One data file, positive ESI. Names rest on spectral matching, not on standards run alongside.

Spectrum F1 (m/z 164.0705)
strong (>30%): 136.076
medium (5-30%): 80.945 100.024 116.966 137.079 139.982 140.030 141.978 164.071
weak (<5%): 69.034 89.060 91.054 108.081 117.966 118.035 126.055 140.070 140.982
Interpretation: The ion is C9H10NO2+. Another ion of the same compound would help confirm this. RT 3.1 min.
Peak formulas, by exact mass: 164.071 = precursor | 136.076 = C8H10NO+ loss of CO

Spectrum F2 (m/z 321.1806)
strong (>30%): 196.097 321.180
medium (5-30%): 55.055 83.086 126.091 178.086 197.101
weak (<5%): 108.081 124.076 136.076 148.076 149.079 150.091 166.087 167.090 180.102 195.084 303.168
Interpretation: Best ion formula, uncertain: C17H25N2O4+. RT 3.2 min.
Peak formulas, by exact mass: 321.180 = precursor | 196.097 = C10H14NO3+ | 178.086 = C10H12NO2+ | 166.087 = C9H12NO2+ | 126.091 = C7H12NO+ | 83.086 = C6H11+ | 55.055 = C4H7+

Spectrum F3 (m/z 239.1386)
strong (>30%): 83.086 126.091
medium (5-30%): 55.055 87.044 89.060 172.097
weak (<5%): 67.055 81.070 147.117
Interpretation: Best ion formula, uncertain: C12H19N2O3+. RT 3.2 min.
Peak formulas, by exact mass: 172.097 = C8H14NO3+ loss of C4H5N | 147.117 = C11H15+ loss of CH4N2O3 | 126.091 = C7H12NO+ | 87.044 = C4H7O2+ | 83.086 = C6H11+ | 81.070 = C6H9+ | 55.055 = C4H7+

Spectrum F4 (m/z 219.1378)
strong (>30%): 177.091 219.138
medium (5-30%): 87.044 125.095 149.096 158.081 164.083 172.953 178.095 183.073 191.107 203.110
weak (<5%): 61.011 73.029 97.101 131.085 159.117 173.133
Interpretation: The ion is C14H19O2+. RT 3.2 min.
Peak formulas, by exact mass: 219.138 = precursor | 191.107 = C12H15O2+ loss of C2H4 | 177.091 = C11H13O2+ loss of C3H6 | 173.133 = C13H17+ loss of CH2O2 | 164.083 = C10H12O2+• | 159.117 = C12H15+ loss of C2H4O2 | 149.096 = C10H13O+ loss of C4H6O | 131.085 = C10H11+ loss of C4H8O2 | 125.095 = C8H13O+ loss of C6H6O | 97.101 = C7H13+ | 87.044 = C4H7O2+ | 73.029 = C3H5O2+

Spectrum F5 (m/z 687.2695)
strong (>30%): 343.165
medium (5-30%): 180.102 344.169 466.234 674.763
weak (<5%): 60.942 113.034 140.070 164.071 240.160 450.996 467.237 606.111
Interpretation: Unassigned. RT 3.3 min.

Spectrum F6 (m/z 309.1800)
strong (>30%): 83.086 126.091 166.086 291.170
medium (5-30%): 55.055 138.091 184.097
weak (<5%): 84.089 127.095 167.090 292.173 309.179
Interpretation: Best formula C16H24N2O4 as [M+H]+; not identified further. RT 3.3 min.
Peak formulas, by exact mass: 309.179 = precursor | 291.170 = C16H23N2O3+ loss of H2O | 184.097 = C9H14NO3+ | 166.086 = C9H12NO2+ | 138.091 = C8H12NO+ | 126.091 = C7H12NO+ | 83.086 = C6H11+ | 55.055 = C4H7+

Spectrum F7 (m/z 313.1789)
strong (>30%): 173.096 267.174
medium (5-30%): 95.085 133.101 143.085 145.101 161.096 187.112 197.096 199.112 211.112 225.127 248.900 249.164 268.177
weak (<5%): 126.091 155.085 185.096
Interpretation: The ion is C20H25O3+. RT 3.3 min.
Peak formulas, by exact mass: 267.174 = C19H23O+ loss of CH2O2 | 249.164 = C19H21+ loss of CH2O2 + H2O | 225.127 = C16H17O+ loss of C4H8O2 | 211.112 = C15H15O+ | 199.112 = C14H15O+ | 197.096 = C14H13O+ | 187.112 = C13H15O+ | 185.096 = C13H13O+ | 173.096 = C12H13O+ | 161.096 = C11H13O+ | 155.085 = C12H11+ | 145.101 = C11H13+ | 143.085 = C11H11+ | 133.101 = C10H13+ | 95.085 = C7H11+

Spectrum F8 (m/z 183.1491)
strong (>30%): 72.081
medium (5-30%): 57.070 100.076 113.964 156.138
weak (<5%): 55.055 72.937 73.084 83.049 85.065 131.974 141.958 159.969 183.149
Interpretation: The ion is C10H19N2O+. RT 3.3 min.
Peak formulas, by exact mass: 183.149 = precursor | 156.138 = C9H18NO+ loss of HCN | 100.076 = C5H10NO+ loss of C5H9N | 72.081 = C4H10N+ | 57.070 = C4H9+

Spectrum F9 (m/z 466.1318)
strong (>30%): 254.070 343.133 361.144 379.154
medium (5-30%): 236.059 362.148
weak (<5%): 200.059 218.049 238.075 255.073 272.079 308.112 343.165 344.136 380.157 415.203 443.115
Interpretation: No annotation. RT 3.3 min.

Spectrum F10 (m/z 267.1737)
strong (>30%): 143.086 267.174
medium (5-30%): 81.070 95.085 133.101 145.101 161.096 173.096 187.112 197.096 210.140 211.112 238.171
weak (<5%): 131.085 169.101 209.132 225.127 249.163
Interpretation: The ion is C19H23O+. RT 3.3 min.
Peak formulas, by exact mass: 267.174 = precursor | 249.163 = C19H21+ loss of H2O | 238.171 = C18H22+• | 225.127 = C16H17O+ loss of C3H6 | 211.112 = C15H15O+ loss of C4H8 | 210.140 = C16H18+• | 209.132 = C16H17+ loss of C3H6O | 197.096 = C14H13O+ loss of C5H10 | 187.112 = C13H15O+ loss of C6H8 | 173.096 = C12H13O+ loss of C7H10 | 169.101 = C13H13+ loss of C6H10O | 161.096 = C11H13O+ | 145.101 = C11H13+ | 143.086 = C11H11+ | 133.101 = C10H13+ | 131.085 = C10H11+ | 95.085 = C7H11+ | 81.070 = C6H9+

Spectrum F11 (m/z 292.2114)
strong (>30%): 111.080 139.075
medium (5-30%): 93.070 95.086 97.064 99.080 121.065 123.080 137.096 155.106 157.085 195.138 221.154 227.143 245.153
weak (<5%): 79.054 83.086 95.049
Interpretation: Likely formula C14H26O5 ([M+NH4]+, ion C14H30NO5+). RT 3.3 min.
Chance of each structure for C14H26O5 [M+NH4]+: CCCCCC(O)C1CC(O)C(CCCC(=O)O)O1: 15% | not listed: 85%
Peak formulas, by exact mass: 221.154 = C14H21O2+ loss of H9NO3 | 195.138 = C12H19O2+ loss of C2H11NO3 | 157.085 = C8H13O3+ | 155.106 = C9H15O2+ | 139.075 = C8H11O2+ | 137.096 = C9H13O+ | 123.080 = C8H11O+ | 121.065 = C8H9O+ | 111.080 = C7H11O+ | 99.080 = C6H11O+ | 97.064 = C6H9O+ | 95.086 = C7H11+ | 95.049 = C6H7O+ | 93.070 = C7H9+ | 83.086 = C6H11+ | 79.054 = C6H7+

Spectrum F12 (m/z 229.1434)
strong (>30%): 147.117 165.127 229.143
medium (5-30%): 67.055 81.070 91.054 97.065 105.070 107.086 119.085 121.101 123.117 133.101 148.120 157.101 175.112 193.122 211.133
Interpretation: Lipid FA 12:2;O2 (C12H20O4, [M+H]+), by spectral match. The places of the oxygens and of any double bond are not determined. RT 3.4 min.
Peak formulas, by exact mass: 229.143 = precursor | 193.122 = C12H17O2+ loss of 2 H2O | 175.112 = C12H15O+ loss of 3 H2O | 165.127 = C11H17O+ loss of CH2O2 + H2O | 157.101 = C12H13+ loss of H8O4 | 147.117 = C11H15+ loss of CH6O4 | 133.101 = C10H13+ loss of C2H8O4 | 123.117 = C9H15+ | 121.101 = C9H13+ | 119.085 = C9H11+ | 107.086 = C8H11+ | 105.070 = C8H9+ | 97.065 = C6H9O+ | 91.054 = C7H7+ | 81.070 = C6H9+ | 67.055 = C5H7+

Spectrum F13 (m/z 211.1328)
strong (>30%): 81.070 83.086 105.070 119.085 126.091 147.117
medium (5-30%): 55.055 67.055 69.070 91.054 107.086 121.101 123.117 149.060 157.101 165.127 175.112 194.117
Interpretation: The ion is C12H19O3+. Possibly formed in the source. RT 3.4 min.
Peak formulas, by exact mass: 175.112 = C12H15O+ loss of 2 H2O | 165.127 = C11H17O+ loss of CH2O2 | 157.101 = C12H13+ loss of 3 H2O | 149.060 = C9H9O2+ loss of C3H10O | 147.117 = C11H15+ loss of CH2O2 + H2O | 123.117 = C9H15+ loss of C3H4O3 | 121.101 = C9H13+ loss of C3H6O3 | 119.085 = C9H11+ loss of C3H8O3 | 107.086 = C8H11+ | 105.070 = C8H9+ | 91.054 = C7H7+ | 83.086 = C6H11+ | 81.070 = C6H9+ | 69.070 = C5H9+ | 67.055 = C5H7+ | 55.055 = C4H7+

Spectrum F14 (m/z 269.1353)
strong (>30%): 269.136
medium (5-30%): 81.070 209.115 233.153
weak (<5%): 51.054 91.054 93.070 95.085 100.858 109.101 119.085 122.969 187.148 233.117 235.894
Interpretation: Likely formula C12H22O5 ([M+Na]+, ion C12H22NaO5+). Another ion of the same compound would help confirm this. RT 3.4 min.
Peak formulas, by exact mass: 269.136 = precursor | 209.115 = C10H18NaO3+ loss of C2H4O2 | 119.085 = C9H11+ | 109.101 = C8H13+ | 95.085 = C7H11+ | 93.070 = C7H9+ | 91.054 = C7H7+ | 81.070 = C6H9+

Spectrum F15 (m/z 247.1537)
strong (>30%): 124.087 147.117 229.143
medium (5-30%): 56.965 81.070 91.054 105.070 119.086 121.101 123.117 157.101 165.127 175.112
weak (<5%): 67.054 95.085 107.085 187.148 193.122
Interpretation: Likely formula C12H22O5 ([M+H]+, ion C12H23O5+). RT 3.4 min.
Chance of each structure for C12H22O5 [M+H]+: 3-hydroxydodecanedioic acid, O=C(O)CCCCCCCCC(O)CC(=O)O: 30% | 6-hydroxydodecanedioic acid, O=C(O)CCCCCC(O)CCCCC(=O)O: 8% | 5-hydroxydodecanedioic acid, O=C(O)CCCCCCC(O)CCCC(=O)O: 5% | not listed: 57%
Peak formulas, by exact mass: 229.143 = C12H21O4+ loss of H2O | 193.122 = C12H17O2+ loss of 3 H2O | 175.112 = C12H15O+ loss of H8O4 | 165.127 = C11H17O+ loss of CH6O4 | 157.101 = C12H13+ loss of H10O5 | 147.117 = C11H15+ | 123.117 = C9H15+ | 121.101 = C9H13+ | 119.086 = C9H11+ | 107.085 = C8H11+ | 105.070 = C8H9+ | 95.085 = C7H11+ | 91.054 = C7H7+ | 81.070 = C6H9+ | 67.054 = C5H7+

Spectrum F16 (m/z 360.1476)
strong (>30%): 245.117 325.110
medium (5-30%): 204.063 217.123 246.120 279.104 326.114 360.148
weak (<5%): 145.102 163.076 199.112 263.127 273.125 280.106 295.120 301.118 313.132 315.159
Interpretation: Likely formula C16H22O6S ([M+NH4]+, ion C16H26NO6S+). RT 3.4 min.
Chance of each structure for C16H22O6S [M+NH4]+: C=C1CC(O)C2C(CS(=O)OC)C(=O)OC2C2C(C)C(=O)CC12: 15% | CC1CC2OC(=O)C(CS(C)(=O)=O)C2C(O)C2(C)C(=O)C=CC12: 7% | C=C1CC(O)C2C(CS(C)(=O)=O)C(=O)OC2C2C(C)C(=O)CC12: 7% | not listed: 71%
Peak formulas, by exact mass: 360.148 = precursor | 325.110 = C16H21O5S+ loss of H2O + NH3 | 279.104 = C15H19O3S+ loss of CH7NO3 | 245.117 = C15H17O3+ | 217.123 = C14H17O2+ | 199.112 = C14H15O+

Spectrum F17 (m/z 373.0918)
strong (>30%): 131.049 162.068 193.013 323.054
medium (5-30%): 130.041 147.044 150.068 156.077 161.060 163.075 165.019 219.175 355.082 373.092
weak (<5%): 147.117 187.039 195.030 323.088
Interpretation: Likely formula C19H16O8 ([M+H]+, ion C19H17O8+). RT 3.4 min.
Peak formulas, by exact mass: 373.092 = precursor | 355.082 = C19H15O7+ loss of H2O | 323.054 = C18H11O6+ loss of CH6O2 | 193.013 = C9H5O5+ | 165.019 = C8H5O4+ | 163.075 = C10H11O2+ | 162.068 = C10H10O2+• | 161.060 = C10H9O2+ | 150.068 = C9H10O2+• | 147.044 = C9H7O2+ | 131.049 = C9H7O+ | 130.041 = C9H6O+•

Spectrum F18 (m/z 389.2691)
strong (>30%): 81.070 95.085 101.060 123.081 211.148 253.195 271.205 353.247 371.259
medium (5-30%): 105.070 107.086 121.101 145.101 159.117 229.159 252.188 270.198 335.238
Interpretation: The ion is C24H37O4+. RT 3.5 min.
Peak formulas, by exact mass: 371.259 = C24H35O3+ loss of H2O | 353.247 = C24H33O2+ loss of 2 H2O | 335.238 = C24H31O+ loss of 3 H2O | 271.205 = C19H27O+ | 270.198 = C19H26O+• | 253.195 = C19H25+ | 252.188 = C19H24+• | 229.159 = C16H21O+ | 211.148 = C16H19+ | 159.117 = C12H15+ | 145.101 = C11H13+ | 123.081 = C8H11O+ | 121.101 = C9H13+ | 107.086 = C8H11+ | 105.070 = C8H9+ | 101.060 = C5H9O2+ | 95.085 = C7H11+ | 81.070 = C6H9+

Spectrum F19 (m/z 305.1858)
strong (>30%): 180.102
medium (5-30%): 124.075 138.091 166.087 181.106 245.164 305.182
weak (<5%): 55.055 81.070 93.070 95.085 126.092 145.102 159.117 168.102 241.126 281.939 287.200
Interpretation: The ion is C17H25N2O3+. RT 3.5 min.
Peak formulas, by exact mass: 180.102 = C10H14NO2+ | 166.087 = C9H12NO2+ | 138.091 = C8H12NO+ | 124.075 = C7H10NO+ | 95.085 = C7H11+

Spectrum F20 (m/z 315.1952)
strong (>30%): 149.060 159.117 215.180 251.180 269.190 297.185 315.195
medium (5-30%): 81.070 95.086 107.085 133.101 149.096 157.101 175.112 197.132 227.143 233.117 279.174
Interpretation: The ion is C20H27O3+. RT 3.5 min.
Peak formulas, by exact mass: 315.195 = precursor | 297.185 = C20H25O2+ loss of H2O | 279.174 = C20H23O+ loss of 2 H2O | 269.190 = C19H25O+ loss of CH2O2 | 251.180 = C19H23+ loss of CH2O2 + H2O | 233.117 = C14H17O3+ loss of C6H10 | 227.143 = C16H19O+ loss of C4H8O2 | 215.180 = C16H23+ | 197.132 = C15H17+ | 175.112 = C12H15O+ | 159.117 = C12H15+ | 157.101 = C12H13+ | 149.096 = C10H13O+ | 149.060 = C9H9O2+ | 133.101 = C10H13+ | 107.085 = C8H11+ | 95.086 = C7H11+ | 81.070 = C6H9+

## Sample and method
Sample origin: Mus musculus
Mass spectrometer: Q Exactive
Preparation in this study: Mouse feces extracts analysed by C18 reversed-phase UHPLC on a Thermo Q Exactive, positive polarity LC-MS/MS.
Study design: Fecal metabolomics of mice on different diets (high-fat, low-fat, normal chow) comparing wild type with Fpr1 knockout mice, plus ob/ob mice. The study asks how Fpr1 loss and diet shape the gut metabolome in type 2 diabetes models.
Material: feces
Medium: high-fat diet
Genotype: wild type
Data set: SEED - Fpr1
